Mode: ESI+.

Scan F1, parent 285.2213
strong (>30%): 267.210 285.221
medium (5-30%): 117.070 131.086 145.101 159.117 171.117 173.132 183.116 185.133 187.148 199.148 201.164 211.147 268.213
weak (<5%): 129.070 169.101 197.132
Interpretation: The ion is C20H29O+. tR 1439 s.
Peak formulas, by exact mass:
  m/z 117.070 C9H9+
  m/z 129.070 C10H9+
  m/z 131.086 C10H11+
  m/z 145.101 C11H13+
  m/z 159.117 C12H15+
  m/z 169.101 C13H13+
  m/z 171.117 C13H15+
  m/z 173.132 C13H17+
  m/z 183.116 C14H15+
  m/z 185.133 C14H17+
  m/z 187.148 C14H19+ (loss of C6H10O)
  m/z 197.132 C15H17+ (loss of C5H12O)
  m/z 199.148 C15H19+ (loss of C5H10O)
  m/z 201.164 C15H21+ (loss of C5H8O)
  m/z 267.210 C20H27+ (loss of H2O)
  m/z 285.221 C20H29O+ precursor

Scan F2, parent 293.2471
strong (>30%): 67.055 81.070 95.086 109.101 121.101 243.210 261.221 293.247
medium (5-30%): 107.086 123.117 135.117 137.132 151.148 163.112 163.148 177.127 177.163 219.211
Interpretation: The ion is C19H33O2+. tR 1452 s.
Peak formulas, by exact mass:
  m/z 67.055 C5H7+
  m/z 81.070 C6H9+
  m/z 95.086 C7H11+
  m/z 107.086 C8H11+
  m/z 109.101 C8H13+
  m/z 121.101 C9H13+
  m/z 123.117 C9H15+
  m/z 135.117 C10H15+
  m/z 137.132 C10H17+
  m/z 151.148 C11H19+
  m/z 163.112 C11H15O+
  m/z 163.148 C12H19+
  m/z 177.127 C12H17O+
  m/z 177.163 C13H21+
  m/z 219.211 C16H27+ (loss of C3H6O2)
  m/z 243.210 C18H27+ (loss of CH6O2)
  m/z 261.221 C18H29O+ (loss of CH4O)
  m/z 293.247 C19H33O2+ precursor

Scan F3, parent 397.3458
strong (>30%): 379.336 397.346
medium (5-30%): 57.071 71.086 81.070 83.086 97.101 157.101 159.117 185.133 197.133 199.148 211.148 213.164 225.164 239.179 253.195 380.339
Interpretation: The ion is C28H45O+. tR 1449 s.
Peak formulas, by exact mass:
  m/z 57.071 C4H9+
  m/z 71.086 C5H11+
  m/z 81.070 C6H9+
  m/z 83.086 C6H11+
  m/z 97.101 C7H13+
  m/z 157.101 C12H13+
  m/z 159.117 C12H15+
  m/z 185.133 C14H17+
  m/z 197.133 C15H17+
  m/z 199.148 C15H19+
  m/z 211.148 C16H19+
  m/z 213.164 C16H21+
  m/z 225.164 C17H21+
  m/z 239.179 C18H23+
  m/z 253.195 C19H25+
  m/z 379.336 C28H43+ (loss of H2O)
  m/z 397.346 C28H45O+ precursor

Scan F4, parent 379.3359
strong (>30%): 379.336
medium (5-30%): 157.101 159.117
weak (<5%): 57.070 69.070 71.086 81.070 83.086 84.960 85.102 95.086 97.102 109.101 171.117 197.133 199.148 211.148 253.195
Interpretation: The ion is C28H43+. tR 1450 s.
Peak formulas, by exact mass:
  m/z 57.070 C4H9+
  m/z 69.070 C5H9+
  m/z 71.086 C5H11+
  m/z 81.070 C6H9+
  m/z 83.086 C6H11+
  m/z 85.102 C6H13+
  m/z 95.086 C7H11+
  m/z 97.102 C7H13+
  m/z 109.101 C8H13+
  m/z 157.101 C12H13+
  m/z 159.117 C12H15+
  m/z 171.117 C13H15+
  m/z 197.133 C15H17+
  m/z 199.148 C15H19+
  m/z 211.148 C16H19+
  m/z 253.195 C19H25+
  m/z 379.336 C28H43+ precursor
Candidates, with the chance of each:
  Cc1c2c(cc3c1CCC1(C)C3CCC1C(C)CCC(C)C(C)C)CC(O)CC2 as [M+H-H2O]+: 0.11
  CC(C)C(C)CCC(C)C1CCC2C3=C(CCC21C)C1(C)CCC(O)CC1=CC3O as [M+H-2H2O]+ (in silico): 0.05
  not listed: 0.84

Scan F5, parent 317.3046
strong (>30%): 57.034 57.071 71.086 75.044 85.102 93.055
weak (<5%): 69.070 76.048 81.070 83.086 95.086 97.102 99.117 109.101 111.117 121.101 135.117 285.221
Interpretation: Level 3: C19H40O3 | [M+H]+ | MG O-16:0 or isomer. tR 1449 s.
Peak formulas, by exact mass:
  m/z 57.034 C3H5O+
  m/z 57.071 C4H9+
  m/z 69.070 C5H9+
  m/z 71.086 C5H11+
  m/z 75.044 C3H7O2+
  m/z 85.102 C6H13+
  m/z 93.055 C3H9O3+
  m/z 97.102 C7H13+

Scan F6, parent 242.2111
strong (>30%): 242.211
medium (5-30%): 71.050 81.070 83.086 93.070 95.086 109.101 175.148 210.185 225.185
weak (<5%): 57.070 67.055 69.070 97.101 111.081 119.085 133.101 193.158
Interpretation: The ion is C14H28NO2+. tR 1444 s.
Peak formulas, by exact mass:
  m/z 57.070 C4H9+
  m/z 67.055 C5H7+
  m/z 69.070 C5H9+
  m/z 71.050 C4H7O+
  m/z 81.070 C6H9+
  m/z 83.086 C6H11+
  m/z 93.070 C7H9+
  m/z 95.086 C7H11+
  m/z 97.101 C7H13+
  m/z 109.101 C8H13+
  m/z 111.081 C7H11O+
  m/z 119.085 C9H11+
  m/z 133.101 C10H13+
  m/z 175.148 C13H19+ (loss of CH9NO2)
  m/z 210.185 C13H24NO+ (loss of CH4O)
  m/z 225.185 C14H25O2+ (loss of NH3)
  m/z 242.211 C14H28NO2+ precursor

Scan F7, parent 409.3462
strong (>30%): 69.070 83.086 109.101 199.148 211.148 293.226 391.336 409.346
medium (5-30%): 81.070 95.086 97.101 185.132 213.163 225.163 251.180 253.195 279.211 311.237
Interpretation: The ion is C29H45O+. tR 1438 s.
Peak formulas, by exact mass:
  m/z 69.070 C5H9+
  m/z 81.070 C6H9+
  m/z 83.086 C6H11+
  m/z 95.086 C7H11+
  m/z 97.101 C7H13+
  m/z 109.101 C8H13+
  m/z 185.132 C14H17+
  m/z 199.148 C15H19+
  m/z 211.148 C16H19+
  m/z 213.163 C16H21+
  m/z 225.163 C17H21+
  m/z 251.180 C19H23+
  m/z 253.195 C19H25+
  m/z 279.211 C21H27+
  m/z 293.226 C22H29+
  m/z 311.237 C22H31O+ (loss of C7H14)
  m/z 391.336 C29H43+ (loss of H2O)
  m/z 409.346 C29H45O+ precursor

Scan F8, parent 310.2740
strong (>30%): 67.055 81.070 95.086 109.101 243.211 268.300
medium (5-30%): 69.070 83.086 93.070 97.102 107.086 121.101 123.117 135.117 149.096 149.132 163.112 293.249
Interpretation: The ion is C19H36NO2+. tR 1444 s.
Peak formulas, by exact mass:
  m/z 67.055 C5H7+
  m/z 69.070 C5H9+
  m/z 81.070 C6H9+
  m/z 83.086 C6H11+
  m/z 93.070 C7H9+
  m/z 95.086 C7H11+
  m/z 97.102 C7H13+
  m/z 107.086 C8H11+
  m/z 109.101 C8H13+
  m/z 121.101 C9H13+
  m/z 123.117 C9H15+
  m/z 135.117 C10H15+
  m/z 149.096 C10H13O+
  m/z 149.132 C11H17+
  m/z 163.112 C11H15O+
  m/z 243.211 C18H27+ (loss of CH9NO2)
  m/z 293.249 C19H33O2+ (loss of NH3)

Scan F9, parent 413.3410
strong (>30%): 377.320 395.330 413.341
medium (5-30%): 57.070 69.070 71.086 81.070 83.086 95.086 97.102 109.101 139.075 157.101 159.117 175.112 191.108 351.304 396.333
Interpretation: The ion is C28H45O2+. tR 1438 s.
Peak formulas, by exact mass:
  m/z 57.070 C4H9+
  m/z 69.070 C5H9+
  m/z 71.086 C5H11+
  m/z 81.070 C6H9+
  m/z 83.086 C6H11+
  m/z 95.086 C7H11+
  m/z 97.102 C7H13+
  m/z 109.101 C8H13+
  m/z 139.075 C8H11O2+
  m/z 157.101 C12H13+
  m/z 159.117 C12H15+
  m/z 175.112 C12H15O+
  m/z 191.108 C12H15O2+
  m/z 351.304 C26H39+ (loss of C2H6O2)
  m/z 377.320 C28H41+ (loss of 2 H2O)
  m/z 395.330 C28H43O+ (loss of H2O)
  m/z 413.341 C28H45O2+ precursor

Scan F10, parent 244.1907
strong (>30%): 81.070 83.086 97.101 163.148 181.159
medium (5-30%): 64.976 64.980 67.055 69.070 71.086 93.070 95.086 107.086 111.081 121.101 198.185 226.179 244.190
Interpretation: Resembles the [M+H]+ spectrum of Brassylic acid (O=C(O)CCCCCCCCCCCC(=O)O, m/z 245.1747); the precursor differs by +HN -O. 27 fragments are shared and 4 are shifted. Likely C13H25NO3, observed as [M+H]+. Probably O replaced by NH (such as acid to amide); the site is not known. The link is tentative. tR 1442 s.
Peak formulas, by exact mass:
  m/z 67.055 C5H7+
  m/z 69.070 C5H9+
  m/z 71.086 C5H11+
  m/z 81.070 C6H9+
  m/z 83.086 C6H11+
  m/z 93.070 C7H9+
  m/z 95.086 C7H11+
  m/z 97.101 C7H13+
  m/z 107.086 C8H11+
  m/z 111.081 C7H11O+
  m/z 121.101 C9H13+
  m/z 163.148 C12H19+ (loss of CH7NO3)
  m/z 181.159 C12H21O+ (loss of CH5NO2)
  m/z 198.185 C12H24NO+ (loss of CH2O2)
  m/z 244.190 C13H26NO3+ precursor

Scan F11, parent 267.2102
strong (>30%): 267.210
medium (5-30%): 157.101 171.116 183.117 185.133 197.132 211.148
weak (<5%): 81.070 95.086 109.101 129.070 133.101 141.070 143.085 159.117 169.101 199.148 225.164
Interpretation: The ion is C20H27+. tR 1440 s.
Peak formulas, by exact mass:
  m/z 81.070 C6H9+
  m/z 95.086 C7H11+
  m/z 109.101 C8H13+
  m/z 129.070 C10H9+
  m/z 133.101 C10H13+
  m/z 141.070 C11H9+
  m/z 143.085 C11H11+
  m/z 157.101 C12H13+
  m/z 159.117 C12H15+
  m/z 169.101 C13H13+ (loss of C7H14)
  m/z 171.116 C13H15+ (loss of C7H12)
  m/z 183.117 C14H15+ (loss of C6H12)
  m/z 185.133 C14H17+ (loss of C6H10)
  m/z 197.132 C15H17+ (loss of C5H10)
  m/z 199.148 C15H19+ (loss of C5H8)
  m/z 211.148 C16H19+ (loss of C4H8)
  m/z 225.164 C17H21+ (loss of C3H6)
  m/z 267.210 C20H27+ precursor

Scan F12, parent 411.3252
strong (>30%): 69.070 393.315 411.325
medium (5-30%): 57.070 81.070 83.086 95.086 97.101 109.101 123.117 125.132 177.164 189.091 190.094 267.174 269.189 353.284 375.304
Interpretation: The ion is C28H43O2+. tR 1446 s.
Peak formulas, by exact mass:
  m/z 57.070 C4H9+
  m/z 69.070 C5H9+
  m/z 81.070 C6H9+
  m/z 83.086 C6H11+
  m/z 95.086 C7H11+
  m/z 97.101 C7H13+
  m/z 109.101 C8H13+
  m/z 123.117 C9H15+
  m/z 125.132 C9H17+
  m/z 177.164 C13H21+
  m/z 189.091 C12H13O2+
  m/z 267.174 C19H23O+
  m/z 353.284 C25H37O+ (loss of C3H6O)
  m/z 375.304 C28H39+ (loss of 2 H2O)
  m/z 393.315 C28H41O+ (loss of H2O)
  m/z 411.325 C28H43O2+ precursor

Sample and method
Species: Pavona decussata
Instrument: ThermoTM Q-ExactiveTM mass spectrometer
Preparation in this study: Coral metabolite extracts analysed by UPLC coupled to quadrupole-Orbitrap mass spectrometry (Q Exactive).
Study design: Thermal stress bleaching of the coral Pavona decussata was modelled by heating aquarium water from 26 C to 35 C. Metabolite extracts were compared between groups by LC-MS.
This injection: material: coral
Title: Metabolomics of thermal stress-induced coral blenching
MassIVE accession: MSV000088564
